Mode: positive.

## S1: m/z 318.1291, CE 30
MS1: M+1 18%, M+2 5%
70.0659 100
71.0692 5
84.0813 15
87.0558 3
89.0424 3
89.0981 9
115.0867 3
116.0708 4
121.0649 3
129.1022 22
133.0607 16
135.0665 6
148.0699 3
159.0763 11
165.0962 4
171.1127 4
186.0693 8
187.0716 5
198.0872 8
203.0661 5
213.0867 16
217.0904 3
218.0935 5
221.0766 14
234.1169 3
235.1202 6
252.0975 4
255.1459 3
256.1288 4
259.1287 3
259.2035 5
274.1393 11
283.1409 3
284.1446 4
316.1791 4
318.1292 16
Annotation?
C12H20N3O7+ fits the precursor and fragments; [M+H]+ of C12H19N3O7. Structure not assigned. RT 10.0 min.
Annotated peaks: 70.0659 C4H8N+; 84.0813 C5H10N+; 129.1022 C6H13N2O+; 133.0607 C4H9N2O3+; 159.0763 C6H11N2O3+; 187.0716 C7H11N2O4+; 198.0872 C8H12N3O3+; 203.0661 C7H11N2O5+; 213.0867 C9H13N2O4+; 218.0935 C11H12N3O2+; 221.0766 C7H13N2O6+ (loss of C5H7NO); 252.0975 C11H14N3O4+ (loss of CH6O3); 274.1393 C11H20N3O5+ (loss of CO2); 318.1292 C12H20N3O7+ (precursor)

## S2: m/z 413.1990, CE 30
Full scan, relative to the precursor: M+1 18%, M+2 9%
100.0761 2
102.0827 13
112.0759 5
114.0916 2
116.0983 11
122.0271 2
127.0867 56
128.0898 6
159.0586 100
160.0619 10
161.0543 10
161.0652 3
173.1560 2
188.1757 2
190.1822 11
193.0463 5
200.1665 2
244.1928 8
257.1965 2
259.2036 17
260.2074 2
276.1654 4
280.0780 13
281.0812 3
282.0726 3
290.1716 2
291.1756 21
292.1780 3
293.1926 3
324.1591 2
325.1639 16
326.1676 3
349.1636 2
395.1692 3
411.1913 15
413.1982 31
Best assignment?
Unassigned. RT 10.1 min.

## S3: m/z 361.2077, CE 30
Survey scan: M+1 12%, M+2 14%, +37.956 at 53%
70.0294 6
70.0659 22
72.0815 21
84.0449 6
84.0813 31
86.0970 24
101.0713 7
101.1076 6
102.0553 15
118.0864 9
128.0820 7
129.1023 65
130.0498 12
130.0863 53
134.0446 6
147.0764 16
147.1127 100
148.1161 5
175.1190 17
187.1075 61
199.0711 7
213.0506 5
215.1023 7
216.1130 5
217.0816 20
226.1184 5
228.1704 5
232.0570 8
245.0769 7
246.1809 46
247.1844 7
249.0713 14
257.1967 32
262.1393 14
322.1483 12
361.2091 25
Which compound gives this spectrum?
Likely formula C15H28N4O6 ([M+H]+, ion C15H29N4O6+). Confidence 0.82. RT 10.1 min.
Chance of each structure for C15H28N4O6 [M+H]+: aspartylvalyllysine, CC(C)C(NC(=O)C(N)CC(=O)O)C(=O)NC(CCCCN)C(=O)O 0.20; something else 0.80
Annotated peaks: 70.0294 C3H4NO+; 70.0659 C4H8N+; 72.0815 C4H10N+; 84.0449 C4H6NO+; 84.0813 C5H10N+; 86.0970 C5H12N+; 101.0713 C4H9N2O+; 101.1076 C5H13N2+; 102.0553 C4H8NO2+; 118.0864 C5H12NO2+; 128.0820 C5H10N3O+; 129.1023 C6H13N2O+; 130.0498 C5H8NO3+; 130.0863 C6H12NO2+; 134.0446 C4H8NO4+; 147.0764 C5H11N2O3+; 147.1127 C6H15N2O2+; 175.1190 C6H15N4O2+; 187.1075 C8H15N2O3+; 199.0711 C8H11N2O4+; 215.1023 C9H15N2O4+; 216.1130 C12H14N3O+; 217.0816 C8H13N2O5+; 226.1184 C10H16N3O3+; 228.1704 C11H22N3O2+; 232.0570 C7H10N3O6+; 245.0769 C9H13N2O6+; 246.1809 C11H24N3O3+; 257.1967 C12H25N4O2+; 262.1393 C10H20N3O5+ (loss of C5H9NO); 361.2091 C15H29N4O6+ (precursor)

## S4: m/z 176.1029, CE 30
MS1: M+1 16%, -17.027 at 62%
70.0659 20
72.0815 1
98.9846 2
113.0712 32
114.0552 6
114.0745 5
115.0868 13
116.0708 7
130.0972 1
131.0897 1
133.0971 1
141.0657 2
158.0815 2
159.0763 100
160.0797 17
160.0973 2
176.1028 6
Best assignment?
Citrulline, C6H13N3O3, [M+H]+, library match (level 2). SMILES NC(=O)NCCCC(N)C(=O)O Stereochemistry is not determined. Belongs to Organic acids and derivatives > Carboxylic acids and derivatives. RT 10.1 min.
Annotated peaks: 70.0659 C4H8N+; 113.0712 C5H9N2O+ (loss of CH5NO2); 114.0552 C5H8NO2+ (loss of CH6N2O); 115.0868 C5H11N2O+ (loss of CH3NO2); 116.0708 C5H10NO2+ (*CCCC(N)C(=O)O); 130.0972 C5H12N3O+ (loss of CH2O2); 133.0971 C5H13N2O2+ (loss of HNCO); 141.0657 C6H9N2O2+ (loss of H2O + NH3); 159.0763 C6H11N2O3+ (loss of NH3); 176.1028 C6H14N3O3+ (precursor)

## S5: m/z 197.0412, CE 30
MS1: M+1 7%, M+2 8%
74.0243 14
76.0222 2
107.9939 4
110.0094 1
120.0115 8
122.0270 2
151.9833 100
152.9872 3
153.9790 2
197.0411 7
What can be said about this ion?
Likely formula C5H12N2O2S2 ([M+H]+, ion C5H13N2O2S2+). Class: Carboxylic acids and derivatives. Confidence 0.98. RT 10.1 min.
Chance of each structure for C5H12N2O2S2 [M+H]+: 2-amino-3-(2-aminoethyldisulfanyl)propanoic acid, NCCSSCC(N)C(=O)O 0.49; something else 0.51
Annotated peaks: 74.0243 C2H4NO2+; 120.0115 C3H6NO2S+ (loss of C2H7NS); 151.9833 C3H6NO2S2+ (loss of C2H7N); 197.0411 C5H13N2O2S2+ (precursor)

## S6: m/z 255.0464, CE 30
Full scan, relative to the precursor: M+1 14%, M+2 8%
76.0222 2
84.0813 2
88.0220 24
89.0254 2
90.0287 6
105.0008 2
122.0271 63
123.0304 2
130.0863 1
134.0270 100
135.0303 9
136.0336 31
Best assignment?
Likely formula C7H14N2O4S2 ([M+H]+, ion C7H15N2O4S2+). Class: Carboxylic acids and derivatives. Confidence 0.96. RT 10.1 min.
Chance of each structure for C7H14N2O4S2 [M+H]+: Djenkolic Acid, NC(CSCSCC(N)C(=O)O)C(=O)O 0.44; NC(CCSSCC(N)C(=O)O)C(=O)O 0.24; O=C(O)C(CS)NCNC(CS)C(=O)O 0.08; CC(SSCC(N)C(=O)O)C(N)C(=O)O 0.04; O=C(O)CSCNCNCSCC(=O)O 0.03; something else 0.17
Annotated peaks: 88.0220 C3H6NS+; 122.0271 C3H8NO2S+; 134.0270 C4H8NO2S+

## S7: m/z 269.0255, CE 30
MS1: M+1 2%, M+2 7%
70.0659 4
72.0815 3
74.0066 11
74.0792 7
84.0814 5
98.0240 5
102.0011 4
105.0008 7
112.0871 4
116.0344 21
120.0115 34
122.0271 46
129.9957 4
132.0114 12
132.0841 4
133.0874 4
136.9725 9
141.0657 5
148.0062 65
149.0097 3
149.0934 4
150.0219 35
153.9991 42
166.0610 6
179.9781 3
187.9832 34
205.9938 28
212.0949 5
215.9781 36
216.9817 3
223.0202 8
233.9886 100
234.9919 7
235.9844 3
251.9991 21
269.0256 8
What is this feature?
Likely formula C7H12N2O5S2 ([M+H]+, ion C7H13N2O5S2+). Class: Carboxylic acids and derivatives. Confidence 0.99. RT 10.1 min.
Annotated peaks: 74.0066 C2H4NS+; 84.0814 C5H10N+; 98.0240 C4H4NO2+; 105.0008 C3H5O2S+; 116.0344 C4H6NO3+; 120.0115 C3H6NO2S+; 122.0271 C3H8NO2S+; 132.0114 C4H6NO2S+; 136.9725 C3H5O2S2+; 141.0657 C6H9N2O2+; 148.0062 C4H6NO3S+; 150.0219 C4H8NO3S+; 153.9991 C3H8NO2S2+; 187.9832 C6H6NO2S2+ (loss of CH7NO3); 205.9938 C6H8NO3S2+ (loss of CH5NO2); 215.9781 C7H6NO3S2+ (loss of 2 H2O + NH3); 223.0202 C6H11N2O3S2+ (loss of CH2O2); 233.9886 C7H8NO4S2+ (loss of H2O + NH3); 251.9991 C7H10NO5S2+ (loss of NH3); 269.0256 C7H13N2O5S2+ (precursor)

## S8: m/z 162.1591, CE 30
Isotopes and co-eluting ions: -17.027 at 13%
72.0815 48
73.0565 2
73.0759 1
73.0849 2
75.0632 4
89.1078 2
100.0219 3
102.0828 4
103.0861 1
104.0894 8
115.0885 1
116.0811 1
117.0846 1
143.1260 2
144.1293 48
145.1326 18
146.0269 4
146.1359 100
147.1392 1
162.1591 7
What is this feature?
No annotation. RT 10.1 min.

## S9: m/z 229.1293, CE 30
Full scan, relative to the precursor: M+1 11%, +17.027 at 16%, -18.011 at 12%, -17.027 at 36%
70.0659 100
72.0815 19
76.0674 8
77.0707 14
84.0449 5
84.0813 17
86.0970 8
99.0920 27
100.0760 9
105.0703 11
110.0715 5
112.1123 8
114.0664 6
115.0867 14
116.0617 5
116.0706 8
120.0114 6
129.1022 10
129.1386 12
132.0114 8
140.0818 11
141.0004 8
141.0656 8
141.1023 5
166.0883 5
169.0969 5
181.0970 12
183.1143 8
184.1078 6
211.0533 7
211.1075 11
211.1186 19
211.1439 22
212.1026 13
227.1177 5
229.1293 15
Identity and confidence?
Likely formula C9H16N4O3 ([M+H]+, ion C9H17N4O3+). Confidence 0.84. RT 10.1 min.
Chance of each structure for C9H16N4O3 [M+H]+: CC1NC(=NCCCC(N)C(=O)O)N=C1O 0.20; something else 0.80
Annotated peaks: 70.0659 C4H8N+; 72.0815 C4H10N+; 77.0707 C2H9N2O+; 84.0449 C4H6NO+; 84.0813 C5H10N+; 86.0970 C5H12N+; 99.0920 C5H11N2+; 100.0760 C5H10NO+; 110.0715 C5H8N3+; 112.1123 C7H14N+; 114.0664 C4H8N3O+; 115.0867 C5H11N2O+; 116.0706 C5H10NO2+; 129.1022 C6H13N2O+; 129.1386 C7H17N2+ (loss of C2N2O3); 140.0818 C6H10N3O+ (loss of C3H7NO2); 141.0656 C6H9N2O2+ (loss of C3H8N2O); 141.1023 C7H13N2O+ (loss of C2H4N2O2); 169.0969 C8H13N2O2+ (loss of CH4N2O); 184.1078 C8H14N3O2+ (loss of CH3NO); 211.1186 C9H15N4O2+ (loss of H2O); 212.1026 C9H14N3O3+ (loss of NH3); 229.1293 C9H17N4O3+ (precursor)

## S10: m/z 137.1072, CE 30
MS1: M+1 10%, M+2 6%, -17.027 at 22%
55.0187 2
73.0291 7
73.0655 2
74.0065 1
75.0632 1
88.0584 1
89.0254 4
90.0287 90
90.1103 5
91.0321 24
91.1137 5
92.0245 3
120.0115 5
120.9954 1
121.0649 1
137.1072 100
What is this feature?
No confident match or formula. RT 10.2 min.

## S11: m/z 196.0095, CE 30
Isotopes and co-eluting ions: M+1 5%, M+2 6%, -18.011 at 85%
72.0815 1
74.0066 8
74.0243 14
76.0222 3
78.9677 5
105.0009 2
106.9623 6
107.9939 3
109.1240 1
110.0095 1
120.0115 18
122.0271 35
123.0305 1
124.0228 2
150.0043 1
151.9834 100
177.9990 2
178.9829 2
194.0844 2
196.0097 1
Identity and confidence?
Likely formula C5H9NO3S2 ([M+H]+, ion C5H10NO3S2+). Class: Carboxylic acids and derivatives. Confidence 0.83. RT 10.2 min.
Chance of each structure for C5H9NO3S2 [M+H]+: NC(CSSCC=O)C(=O)O (in silico) 0.10; something else 0.90
Annotated peaks: 74.0066 C2H4NS+; 74.0243 C2H4NO2+; 78.9677 CH3S2+; 106.9623 C2H3OS2+ (loss of C3H7NO2); 120.0115 C3H6NO2S+ (loss of C2H4OS); 122.0271 C3H8NO2S+ (loss of C2H2OS); 151.9834 C3H6NO2S2+ (loss of C2H4O); 196.0097 C5H10NO3S2+ (precursor)

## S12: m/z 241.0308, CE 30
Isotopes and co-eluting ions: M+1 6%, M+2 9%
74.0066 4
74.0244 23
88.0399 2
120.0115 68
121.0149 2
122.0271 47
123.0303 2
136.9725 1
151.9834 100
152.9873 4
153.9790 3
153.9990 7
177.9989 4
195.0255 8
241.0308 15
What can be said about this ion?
[M+H]+ of Cystine (C6H12N2O4S2); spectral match. NC(CSSCC(N)C(=O)O)C(=O)O Isomers are not excluded. Compound class: Carboxylic acids and derivatives. RT 10.2 min.
Annotated peaks: 74.0066 C2H4NS+; 74.0244 C2H4NO2+; 88.0399 C3H6NO2+; 120.0115 C3H6NO2S+; 122.0271 C3H8NO2S+; 136.9725 C3H5O2S2+; 151.9834 C3H6NO2S2+ (loss of C3H7NO2); 153.9990 C3H8NO2S2+ (loss of C3H5NO2); 177.9989 C5H8NO2S2+ (loss of CH5NO2); 195.0255 C5H11N2O2S2+ (loss of CH2O2); 241.0308 C6H13N2O4S2+ (precursor)

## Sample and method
Species: Mus musculus gut microbiota
Instrument: Thermo Q Exactive Orbitrap
Method: HILIC positive mode
Time: 24 h
Material: culture medium of fecal microbiota
Dose: 4 g/L
Treatment: 13C-inulin
Sample: matrix: Media
Data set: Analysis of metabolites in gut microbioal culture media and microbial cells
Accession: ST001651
